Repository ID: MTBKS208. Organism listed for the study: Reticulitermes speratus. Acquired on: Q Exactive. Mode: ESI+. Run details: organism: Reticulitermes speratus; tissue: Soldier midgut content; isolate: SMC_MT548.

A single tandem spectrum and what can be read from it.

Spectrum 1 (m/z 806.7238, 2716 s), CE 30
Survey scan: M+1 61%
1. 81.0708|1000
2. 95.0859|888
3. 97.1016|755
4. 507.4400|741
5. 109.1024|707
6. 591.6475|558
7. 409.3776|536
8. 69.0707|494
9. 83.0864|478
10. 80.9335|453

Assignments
1 (806.7238): C50H96NO6+; most likely C50H92O6 as [M+NH4]+. No structure assigned.
Peaks: 69.0707: C5H9+; 81.0708: C6H9+; 83.0864: C6H11+; 95.0859: C7H11+; 97.1016: C7H13+; 109.1024: C8H13+
